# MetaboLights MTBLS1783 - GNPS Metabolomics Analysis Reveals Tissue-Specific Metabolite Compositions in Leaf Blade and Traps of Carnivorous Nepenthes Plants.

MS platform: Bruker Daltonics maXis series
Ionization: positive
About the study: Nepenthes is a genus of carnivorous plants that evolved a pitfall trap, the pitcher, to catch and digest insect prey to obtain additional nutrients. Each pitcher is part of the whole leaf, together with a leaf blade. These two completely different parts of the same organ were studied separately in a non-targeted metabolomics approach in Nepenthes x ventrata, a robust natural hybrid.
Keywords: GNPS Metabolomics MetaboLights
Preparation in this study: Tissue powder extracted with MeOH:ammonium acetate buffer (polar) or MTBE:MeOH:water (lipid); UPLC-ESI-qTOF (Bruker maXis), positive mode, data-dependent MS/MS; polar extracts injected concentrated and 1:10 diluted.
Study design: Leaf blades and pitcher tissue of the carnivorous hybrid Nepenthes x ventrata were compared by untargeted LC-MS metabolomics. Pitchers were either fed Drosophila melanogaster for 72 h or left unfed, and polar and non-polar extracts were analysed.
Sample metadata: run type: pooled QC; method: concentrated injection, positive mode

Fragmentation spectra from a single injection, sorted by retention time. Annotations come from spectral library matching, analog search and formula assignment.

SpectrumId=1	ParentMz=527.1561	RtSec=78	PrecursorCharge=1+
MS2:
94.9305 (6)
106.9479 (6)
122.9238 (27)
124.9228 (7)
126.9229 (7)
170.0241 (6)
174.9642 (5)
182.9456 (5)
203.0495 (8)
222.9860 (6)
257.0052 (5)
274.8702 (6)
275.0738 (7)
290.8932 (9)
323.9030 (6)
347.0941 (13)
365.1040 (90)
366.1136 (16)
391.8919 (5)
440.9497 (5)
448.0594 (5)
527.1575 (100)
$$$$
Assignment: Ion formula C18H32NaO16+; adduct and structure open.
Assigned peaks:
- 275.0738: C9H16NaO8+
- 347.0941: C12H20NaO10+
- 365.1040: C12H22NaO11+
- 527.1575: C18H32NaO16+ precursor

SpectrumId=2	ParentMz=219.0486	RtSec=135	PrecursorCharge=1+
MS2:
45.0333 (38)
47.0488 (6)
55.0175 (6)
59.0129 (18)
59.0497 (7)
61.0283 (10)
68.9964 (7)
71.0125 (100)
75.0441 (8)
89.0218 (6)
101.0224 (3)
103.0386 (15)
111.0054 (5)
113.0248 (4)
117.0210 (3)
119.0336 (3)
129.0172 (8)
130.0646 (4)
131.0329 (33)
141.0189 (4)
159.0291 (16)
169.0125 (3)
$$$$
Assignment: Likely formula C8H10O7 ([M+H]+, ion C8H11O7+).
Assigned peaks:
- 45.0333: C2H5O+
- 47.0488: C2H7O+
- 55.0175: C3H3O+
- 59.0129: C2H3O2+
- 59.0497: C3H7O+
- 61.0283: C2H5O2+
- 68.9964: C3HO2+
- 71.0125: C3H3O2+
- 75.0441: C3H7O2+
- 103.0386: C4H7O3+
- 129.0172: C5H5O4+ (loss of C3H6O3)
- 131.0329: C5H7O4+ (loss of C3H4O3)
- 141.0189: C6H5O4+ (loss of C2H6O3)
- 159.0291: C6H7O5+ (loss of C2H4O2)
Candidates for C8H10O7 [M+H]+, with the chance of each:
- dimethyl (2S,3S)-3-hydroxy-5-oxooxolane-2,3-dicarboxylate, COC(=O)C1OC(=O)CC1(O)C(=O)OC (in silico) 0.07
- COC(=O)C(O)C1OC(=O)C(OC)=C1O (in silico) 0.03
- not listed 0.90

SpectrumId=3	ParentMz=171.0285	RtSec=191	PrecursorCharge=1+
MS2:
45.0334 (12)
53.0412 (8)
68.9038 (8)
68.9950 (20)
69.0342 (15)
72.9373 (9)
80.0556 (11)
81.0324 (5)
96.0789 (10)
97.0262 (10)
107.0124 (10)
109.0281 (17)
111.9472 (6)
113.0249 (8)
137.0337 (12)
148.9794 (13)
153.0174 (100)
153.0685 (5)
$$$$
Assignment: Likely formula C7H6O5 ([M+H]+, ion C7H7O5+).
Assigned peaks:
- 69.0342: C4H5O+
- 81.0324: C5H5O+ (loss of C2H2O4)
- 109.0281: C6H5O2+ (loss of CH2O3)
- 153.0174: C7H5O4+ (loss of H2O)
Candidates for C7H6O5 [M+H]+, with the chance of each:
- Phloroglucinol carboxylic acid, O=C(O)c1c(O)cc(O)cc1O 0.22
- 5-hydroxy-2-methyl-4-oxopyran-3-carboxylic acid, Cc1occ(O)c(=O)c1C(=O)O 0.07
- Gallic acid, O=C(O)c1cc(O)c(O)c(O)c1 0.04
- not listed 0.67

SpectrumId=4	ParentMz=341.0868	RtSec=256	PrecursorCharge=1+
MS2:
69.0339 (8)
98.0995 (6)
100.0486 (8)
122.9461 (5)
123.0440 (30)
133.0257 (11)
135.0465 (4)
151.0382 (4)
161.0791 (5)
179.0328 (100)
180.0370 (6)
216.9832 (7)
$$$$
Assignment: Level 2: Esculin | C15H16O9 | [M+H]+ | O=c1ccc2cc(OC3OC(CO)C(O)C(O)C3O)c(O)cc2o1 Alternative with the same formula: Cichoriin (O=c1ccc2cc(O)c(OC3OC(CO)C(O)C(O)C3O)cc2o1).
Assigned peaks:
- 69.0339: C4H5O+
- 123.0440: C7H7O2+
- 151.0382: C8H7O3+
- 179.0328: C9H7O4+

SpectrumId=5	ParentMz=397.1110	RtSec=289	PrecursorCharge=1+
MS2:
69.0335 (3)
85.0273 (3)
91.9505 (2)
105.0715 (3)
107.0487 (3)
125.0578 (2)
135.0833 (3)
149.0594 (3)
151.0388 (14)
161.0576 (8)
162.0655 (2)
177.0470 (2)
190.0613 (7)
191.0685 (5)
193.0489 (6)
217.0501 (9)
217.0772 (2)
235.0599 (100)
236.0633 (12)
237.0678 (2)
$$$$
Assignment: Likely formula C18H20O10 ([M+H]+, ion C18H21O10+).
Assigned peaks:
- 151.0388: C8H7O3+
- 193.0489: C10H9O4+
- 217.0501: C12H9O4+
- 235.0599: C12H11O5+
Candidates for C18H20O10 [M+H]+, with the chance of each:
- Cc1cc(OC2OC(CO)C(O)C(O)C2O)cc2oc(CC(=O)O)cc(=O)c12 (in silico) 0.09
- Cc1cc(O)cc2oc(CC(=O)OC3OC(CO)C(O)C(O)C3O)cc(=O)c12 (in silico) 0.03
- not listed 0.88

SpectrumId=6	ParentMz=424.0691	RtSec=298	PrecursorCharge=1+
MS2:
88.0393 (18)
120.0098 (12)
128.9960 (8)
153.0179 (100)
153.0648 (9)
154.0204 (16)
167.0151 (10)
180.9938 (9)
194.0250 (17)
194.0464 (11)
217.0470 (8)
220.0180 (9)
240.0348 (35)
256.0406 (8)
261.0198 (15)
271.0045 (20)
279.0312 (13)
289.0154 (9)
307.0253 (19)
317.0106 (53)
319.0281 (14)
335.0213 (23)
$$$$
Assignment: Likely formula C18H17NO9S ([M+H]+, ion C18H18NO9S+).
Assigned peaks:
- 88.0393: C3H6NO2+
- 153.0179: C7H5O4+
- 167.0151: C8H7O2S+
- 240.0348: C6H10NO9+
- 279.0312: C13H11O5S+
- 289.0154: C14H9O5S+
- 307.0253: C14H11O6S+
- 317.0106: C15H9O6S+
- 335.0213: C15H11O7S+ (loss of C3H7NO2)
Candidates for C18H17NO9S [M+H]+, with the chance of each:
- NC(CSc1c(C2Oc3cc(O)cc(O)c3C(=O)C2O)ccc(O)c1O)C(=O)O (in silico) 0.11
- NC(CSc1cc(C2Oc3cc(O)cc(O)c3C(=O)C2O)cc(O)c1O)C(=O)O (in silico) 0.03
- not listed 0.86

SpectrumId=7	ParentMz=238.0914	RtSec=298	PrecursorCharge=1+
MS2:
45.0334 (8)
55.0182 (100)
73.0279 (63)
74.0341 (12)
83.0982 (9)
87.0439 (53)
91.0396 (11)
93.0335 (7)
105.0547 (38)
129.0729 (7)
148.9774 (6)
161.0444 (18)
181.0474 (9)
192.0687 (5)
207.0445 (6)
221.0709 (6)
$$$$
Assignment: Likely formula C8H12O7 ([M+NH4]+, ion C8H16NO7+).
Assigned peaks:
- 45.0334: C2H5O+
- 55.0182: C3H3O+
- 73.0279: C3H5O2+
- 87.0439: C4H7O2+
- 91.0396: C3H7O3+
- 93.0335: C6H5O+
- 105.0547: C4H9O3+
- 161.0444: C6H9O5+ (loss of C2H7NO2)

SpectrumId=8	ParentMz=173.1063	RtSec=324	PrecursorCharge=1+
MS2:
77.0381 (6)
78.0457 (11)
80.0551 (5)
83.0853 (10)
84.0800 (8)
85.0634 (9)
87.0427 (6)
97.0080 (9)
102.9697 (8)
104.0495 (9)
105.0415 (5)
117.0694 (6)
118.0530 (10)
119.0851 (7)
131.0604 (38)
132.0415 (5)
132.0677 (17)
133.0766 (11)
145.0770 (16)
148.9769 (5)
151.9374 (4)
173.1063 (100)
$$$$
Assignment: Ion formula C11H13N2+; adduct and structure open.
Assigned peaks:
- 77.0381: C6H5+ (loss of C5H8N2)
- 78.0457: C6H6+•
- 84.0800: C5H10N+ (loss of C6H3N)
- 104.0495: C7H6N+ (loss of C4H7N)
- 117.0694: C9H9+ (loss of C2H4N2)
- 118.0530: C7H6N2+•
- 119.0851: C9H11+ (loss of C2H2N2)
- 131.0604: C8H7N2+ (loss of C3H6)
- 132.0677: C8H8N2+•
- 133.0766: C8H9N2+ (loss of C3H4)
- 173.1063: C11H13N2+ precursor

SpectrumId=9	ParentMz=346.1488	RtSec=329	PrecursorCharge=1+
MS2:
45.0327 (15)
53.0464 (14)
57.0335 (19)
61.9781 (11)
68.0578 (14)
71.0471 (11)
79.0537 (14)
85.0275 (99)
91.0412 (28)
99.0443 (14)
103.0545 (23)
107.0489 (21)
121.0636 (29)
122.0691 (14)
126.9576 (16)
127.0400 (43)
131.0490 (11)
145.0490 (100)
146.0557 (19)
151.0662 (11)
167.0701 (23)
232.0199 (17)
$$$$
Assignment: Ion formula C15H24NO8+; adduct and structure open.
Assigned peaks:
- 45.0327: C2H5O+
- 57.0335: C3H5O+
- 79.0537: C6H7+
- 85.0275: C4H5O2+
- 99.0443: C5H7O2+
- 103.0545: C8H7+
- 107.0489: C7H7O+
- 121.0636: C8H9O+
- 131.0490: C9H7O+
- 145.0490: C6H9O4+
- 167.0701: C9H11O3+

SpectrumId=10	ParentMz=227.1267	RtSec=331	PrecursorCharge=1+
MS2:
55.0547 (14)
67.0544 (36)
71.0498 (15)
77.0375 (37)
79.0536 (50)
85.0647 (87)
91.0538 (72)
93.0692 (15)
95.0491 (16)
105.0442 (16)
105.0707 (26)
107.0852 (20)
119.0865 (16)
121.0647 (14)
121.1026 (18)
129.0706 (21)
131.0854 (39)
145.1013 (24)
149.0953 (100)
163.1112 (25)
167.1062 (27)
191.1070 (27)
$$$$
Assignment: Ion formula C12H19O4+; adduct and structure open.
Assigned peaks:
- 55.0547: C4H7+
- 67.0544: C5H7+
- 71.0498: C4H7O+
- 77.0375: C6H5+
- 79.0536: C6H7+
- 85.0647: C5H9O+
- 91.0538: C7H7+
- 93.0692: C7H9+
- 95.0491: C6H7O+
- 105.0707: C8H9+
- 107.0852: C8H11+
- 121.0647: C8H9O+
- 129.0706: C10H9+ (loss of C2H10O4)
- 131.0854: C10H11+ (loss of C2H8O4)
- 145.1013: C11H13+ (loss of CH6O4)
- 149.0953: C10H13O+ (loss of C2H6O3)
- 163.1112: C11H15O+ (loss of CH2O2 + H2O)
- 167.1062: C10H15O2+ (loss of C2H4O2)
- 191.1070: C12H15O2+ (loss of 2 H2O)

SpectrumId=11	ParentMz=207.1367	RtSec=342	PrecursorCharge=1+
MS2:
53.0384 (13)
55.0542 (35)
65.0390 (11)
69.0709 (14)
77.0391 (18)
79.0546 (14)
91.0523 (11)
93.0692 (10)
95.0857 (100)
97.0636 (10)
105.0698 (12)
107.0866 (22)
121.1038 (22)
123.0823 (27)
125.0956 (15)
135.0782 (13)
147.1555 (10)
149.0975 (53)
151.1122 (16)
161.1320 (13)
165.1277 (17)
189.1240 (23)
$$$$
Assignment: Ion formula C13H19O2+; adduct and structure open.
Assigned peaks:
- 53.0384: C4H5+
- 55.0542: C4H7+
- 65.0390: C5H5+
- 77.0391: C6H5+
- 79.0546: C6H7+
- 93.0692: C7H9+
- 95.0857: C7H11+
- 105.0698: C8H9+
- 125.0956: C8H13O+ (loss of C5H6O)
- 151.1122: C10H15O+ (loss of C3H4O)
- 161.1320: C12H17+ (loss of CH2O2)
- 165.1277: C11H17O+ (loss of C2H2O)
Candidates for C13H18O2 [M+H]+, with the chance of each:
- CC1=CCC2(O1)C(C)=CC(=O)CC2(C)C 0.25
- 4-Oxo-b-ionone, CC(=O)C=CC1=C(C)C(=O)CCC1(C)C 0.10
- not listed 0.65

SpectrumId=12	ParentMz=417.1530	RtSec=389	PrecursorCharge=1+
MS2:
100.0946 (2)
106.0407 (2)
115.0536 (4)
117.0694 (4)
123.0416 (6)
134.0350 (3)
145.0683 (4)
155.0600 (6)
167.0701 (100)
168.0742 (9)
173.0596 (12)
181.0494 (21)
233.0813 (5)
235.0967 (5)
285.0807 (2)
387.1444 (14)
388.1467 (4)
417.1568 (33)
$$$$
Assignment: Ion formula C22H25O8+; adduct and structure open.
Assigned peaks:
- 117.0694: C9H9+
- 167.0701: C9H11O3+
- 173.0596: C11H9O2+
- 181.0494: C9H9O4+
- 233.0813: C13H13O4+
- 235.0967: C13H15O4+
- 387.1444: C21H23O7+ (loss of CH2O)
- 417.1568: C22H25O8+ precursor
Candidates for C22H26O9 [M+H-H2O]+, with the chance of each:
- Ciwujiatone, COc1cc(C(=O)C2COC(c3cc(OC)c(O)c(OC)c3)C2CO)cc(OC)c1O 0.34
- not listed 0.66

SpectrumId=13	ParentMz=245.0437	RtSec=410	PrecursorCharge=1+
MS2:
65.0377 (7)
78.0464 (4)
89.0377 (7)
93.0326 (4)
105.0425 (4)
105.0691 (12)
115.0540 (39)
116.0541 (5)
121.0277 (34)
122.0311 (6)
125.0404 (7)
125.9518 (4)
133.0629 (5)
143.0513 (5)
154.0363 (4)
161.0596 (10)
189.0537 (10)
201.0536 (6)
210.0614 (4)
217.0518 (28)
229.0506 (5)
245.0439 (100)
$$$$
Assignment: Ion formula C13H9O5+; adduct and structure open. Possibly formed in the source.
Assigned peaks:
- 65.0377: C5H5+
- 89.0377: C7H5+
- 93.0326: C6H5O+
- 115.0540: C9H7+
- 121.0277: C7H5O2+
- 161.0596: C10H9O2+ (loss of C3O3)
- 189.0537: C11H9O3+ (loss of C2O2)
- 201.0536: C12H9O3+ (loss of CO2)
- 245.0439: C13H9O5+ precursor

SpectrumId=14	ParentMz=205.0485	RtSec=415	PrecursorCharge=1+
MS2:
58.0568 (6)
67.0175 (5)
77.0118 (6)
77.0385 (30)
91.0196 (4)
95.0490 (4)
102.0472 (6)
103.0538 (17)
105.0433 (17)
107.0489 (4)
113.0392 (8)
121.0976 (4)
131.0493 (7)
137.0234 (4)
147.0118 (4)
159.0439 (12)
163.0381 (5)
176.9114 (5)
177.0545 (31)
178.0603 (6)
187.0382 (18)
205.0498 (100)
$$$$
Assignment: Ion formula C11H9O4+; adduct and structure open.
Assigned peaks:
- 67.0175: C4H3O+
- 77.0385: C6H5+
- 102.0472: C8H6+•
- 103.0538: C8H7+
- 113.0392: C9H5+ (loss of C2H4O4)
- 131.0493: C9H7O+ (loss of C2H2O3)
- 137.0234: C7H5O3+ (loss of C4H4O)
- 159.0439: C10H7O2+ (loss of CH2O2)
- 163.0381: C9H7O3+ (loss of C2H2O)
- 177.0545: C10H9O3+ (loss of CO)
- 187.0382: C11H7O3+ (loss of H2O)
- 205.0498: C11H9O4+ precursor

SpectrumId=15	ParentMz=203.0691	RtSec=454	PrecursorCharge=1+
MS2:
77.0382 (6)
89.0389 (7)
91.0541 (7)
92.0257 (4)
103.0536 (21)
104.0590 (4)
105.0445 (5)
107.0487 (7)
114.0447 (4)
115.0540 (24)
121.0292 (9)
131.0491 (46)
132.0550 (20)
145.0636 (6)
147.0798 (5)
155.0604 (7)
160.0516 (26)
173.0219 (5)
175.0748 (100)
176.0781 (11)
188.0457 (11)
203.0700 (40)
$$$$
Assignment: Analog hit: 3,4-Dimethoxycinnamic acid | COc1ccc(C=CC(=O)O)cc1OC | [M+H-H2O]+ | delta +12.0000 | +C. That gives C12H11O3+. Treat the relationship as a lead only.
Assigned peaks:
- 89.0389: C7H5+
- 91.0541: C7H7+
- 103.0536: C8H7+
- 107.0487: C7H7O+ (loss of C5H4O2)
- 115.0540: C9H7+ (loss of C3H4O3)
- 131.0491: C9H7O+ (loss of C3H4O2)
- 145.0636: C10H9O+ (loss of C2H2O2)
- 147.0798: C10H11O+ (loss of C2O2)
- 160.0516: C10H8O2+•
- 175.0748: C11H11O2+ (loss of CO)
- 188.0457: C11H8O3+•
- 203.0700: C12H11O3+ precursor

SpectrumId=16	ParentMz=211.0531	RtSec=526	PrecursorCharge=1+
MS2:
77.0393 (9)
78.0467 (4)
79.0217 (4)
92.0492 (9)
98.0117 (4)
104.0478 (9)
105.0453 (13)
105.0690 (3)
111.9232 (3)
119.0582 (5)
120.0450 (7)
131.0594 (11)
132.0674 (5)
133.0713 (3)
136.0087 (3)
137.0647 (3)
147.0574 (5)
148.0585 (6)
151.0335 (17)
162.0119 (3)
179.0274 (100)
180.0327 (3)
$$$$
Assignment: Likely formula C9H10N2O2S ([M+H]+, ion C9H11N2O2S+).
Assigned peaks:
- 77.0393: C6H5+
- 79.0217: C2H7OS+
- 92.0492: C6H6N+
- 105.0453: C6H5N2+
- 120.0450: C7H6NO+ (loss of C2H5NOS)
- 131.0594: C8H7N2+ (loss of CH4O2S)
- 179.0274: C8H7N2OS+ (loss of CH4O)

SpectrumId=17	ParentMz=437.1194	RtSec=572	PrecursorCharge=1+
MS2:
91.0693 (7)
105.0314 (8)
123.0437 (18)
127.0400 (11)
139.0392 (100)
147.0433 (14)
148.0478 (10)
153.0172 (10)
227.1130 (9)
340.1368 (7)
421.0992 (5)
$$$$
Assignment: Likely formula C24H20O8 ([M+H]+, ion C24H21O8+). Likely class: Flavonoids.
Assigned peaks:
- 123.0437: C7H7O2+
- 139.0392: C7H7O3+
- 147.0433: C9H7O2+
- 153.0172: C7H5O4+
Candidates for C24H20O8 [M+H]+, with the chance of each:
- O=C(C=Cc1ccc(O)cc1)OC1Cc2c(O)cc(O)cc2OC1c1ccc(O)c(O)c1 (in silico) 0.20
- not listed 0.80

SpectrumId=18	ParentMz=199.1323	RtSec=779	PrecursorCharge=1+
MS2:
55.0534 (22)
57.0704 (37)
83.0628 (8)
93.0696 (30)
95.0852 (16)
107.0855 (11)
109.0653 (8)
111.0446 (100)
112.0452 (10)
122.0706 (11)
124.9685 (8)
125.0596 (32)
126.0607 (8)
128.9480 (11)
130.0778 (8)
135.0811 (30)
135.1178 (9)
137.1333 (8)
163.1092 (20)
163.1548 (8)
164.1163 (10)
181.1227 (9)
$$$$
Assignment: Likely formula C11H18O3 ([M+H]+, ion C11H19O3+).
Assigned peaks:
- 55.0534: C4H7+
- 57.0704: C4H9+
- 93.0696: C7H9+
- 95.0852: C7H11+
- 107.0855: C8H11+ (loss of C3H8O3)
- 109.0653: C7H9O+ (loss of C4H10O2)
- 111.0446: C6H7O2+ (loss of C5H12O)
- 125.0596: C7H9O2+ (loss of C4H10O)
- 135.0811: C9H11O+ (loss of C2H8O2)
- 181.1227: C11H17O2+ (loss of H2O)

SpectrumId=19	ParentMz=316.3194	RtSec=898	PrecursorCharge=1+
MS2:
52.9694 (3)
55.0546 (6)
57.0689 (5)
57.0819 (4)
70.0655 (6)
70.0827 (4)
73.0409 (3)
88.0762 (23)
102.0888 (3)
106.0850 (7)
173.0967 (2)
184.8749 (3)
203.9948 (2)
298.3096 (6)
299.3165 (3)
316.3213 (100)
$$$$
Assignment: Likely formula C19H41NO2 ([M+H]+, ion C19H42NO2+).
Assigned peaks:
- 55.0546: C4H7+
- 57.0689: C4H9+
- 70.0655: C4H8N+
- 88.0762: C4H10NO+
- 298.3096: C19H40NO+ (loss of H2O)
- 316.3213: C19H42NO2+ precursor
Candidates, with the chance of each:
- 2-[2-hydroxyethyl(pentadecyl)amino]ethanol, CCCCCCCCCCCCCCCN(CCO)CCO as [M+H]+ 0.44
- FA 19:0, CCCCCCCCCCCCCCCCCCC(=O)O as [M+NH4]+ 0.08
- Methyl stearate, CCCCCCCCCCCCCCCCCC(=O)OC as [M+NH4]+ 0.05
- not listed 0.43

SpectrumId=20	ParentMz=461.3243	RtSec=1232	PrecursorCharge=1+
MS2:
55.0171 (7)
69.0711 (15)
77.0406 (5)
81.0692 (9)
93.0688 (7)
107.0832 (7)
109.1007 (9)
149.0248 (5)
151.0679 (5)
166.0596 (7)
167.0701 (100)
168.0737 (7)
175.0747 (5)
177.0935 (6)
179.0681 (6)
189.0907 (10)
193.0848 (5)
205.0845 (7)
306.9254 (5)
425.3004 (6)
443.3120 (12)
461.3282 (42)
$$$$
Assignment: Ion formula C28H45O5+; adduct and structure open.
Assigned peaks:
- 55.0171: C3H3O+
- 81.0692: C6H9+
- 93.0688: C7H9+
- 109.1007: C8H13+
- 167.0701: C9H11O3+
- 175.0747: C11H11O2+
- 189.0907: C12H13O2+
- 193.0848: C11H13O3+
- 461.3282: C28H45O5+ precursor

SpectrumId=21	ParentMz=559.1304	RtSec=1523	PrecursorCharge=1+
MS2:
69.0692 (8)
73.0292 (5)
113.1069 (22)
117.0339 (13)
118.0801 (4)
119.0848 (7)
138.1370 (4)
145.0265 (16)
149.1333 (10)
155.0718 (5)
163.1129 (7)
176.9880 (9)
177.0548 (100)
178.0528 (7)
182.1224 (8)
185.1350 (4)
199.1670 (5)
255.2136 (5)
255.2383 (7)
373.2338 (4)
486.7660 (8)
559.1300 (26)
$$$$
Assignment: Level 4: C22H19FN8O9 | [M+H]+.
Assigned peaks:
- 69.0692: C5H9+
- 73.0292: C3H5O2+
- 113.1069: C6H13N2+
- 119.0848: C9H11+
- 178.0528: C7H5FN5+
- 559.1300: C22H20FN8O9+ precursor

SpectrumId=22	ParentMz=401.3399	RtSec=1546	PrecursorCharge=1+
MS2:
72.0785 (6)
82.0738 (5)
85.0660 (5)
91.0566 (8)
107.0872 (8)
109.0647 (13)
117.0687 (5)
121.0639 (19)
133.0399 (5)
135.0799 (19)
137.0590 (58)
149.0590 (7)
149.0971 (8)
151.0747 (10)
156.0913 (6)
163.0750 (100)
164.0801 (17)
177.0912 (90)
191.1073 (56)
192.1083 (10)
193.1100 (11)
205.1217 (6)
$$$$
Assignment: Ion formula C27H45O2+; adduct and structure open.
Assigned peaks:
- 109.0647: C7H9O+
- 117.0687: C9H9+
- 121.0639: C8H9O+
- 135.0799: C9H11O+
- 137.0590: C8H9O2+
- 149.0590: C9H9O2+
- 151.0747: C9H11O2+
- 163.0750: C10H11O2+
- 177.0912: C11H13O2+
- 191.1073: C12H15O2+
- 205.1217: C13H17O2+

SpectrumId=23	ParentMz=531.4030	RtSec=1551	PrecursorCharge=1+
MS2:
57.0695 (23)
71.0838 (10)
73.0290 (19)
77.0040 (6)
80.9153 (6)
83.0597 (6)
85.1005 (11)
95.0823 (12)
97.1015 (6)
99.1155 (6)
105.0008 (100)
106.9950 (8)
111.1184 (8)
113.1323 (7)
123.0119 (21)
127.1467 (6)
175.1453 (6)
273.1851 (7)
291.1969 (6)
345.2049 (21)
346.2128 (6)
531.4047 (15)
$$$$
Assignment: Likely formula C30H58O5S ([M+H]+, ion C30H59O5S+).
Assigned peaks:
- 57.0695: C4H9+
- 73.0290: C3H5O2+
- 85.1005: C6H13+
- 97.1015: C7H13+
- 105.0008: C3H5O2S+
- 113.1323: C8H17+
- 273.1851: C18H25O2+
- 531.4047: C30H59O5S+ precursor
Candidates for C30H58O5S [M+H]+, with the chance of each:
- Didodecyl 3,3'-sulphinylbispropionate, CCCCCCCCCCCCOC(=O)CC[S+]([O-])CCC(=O)OCCCCCCCCCCCC 0.30
- CCCCCCCCCCCCOC(=O)CCSCCC(=O)OCCCCCCC(O)CCCCC 0.04
- CCCCCCCCCCCCOC(=O)CCSCC(O)C(=O)OCCCCCCCCCCCC 0.03
- CCCCCCCCCCCCOC(=O)CCSCCC(=O)OCCCCCCCCCCCCO (in silico) 0.03
- not listed 0.60
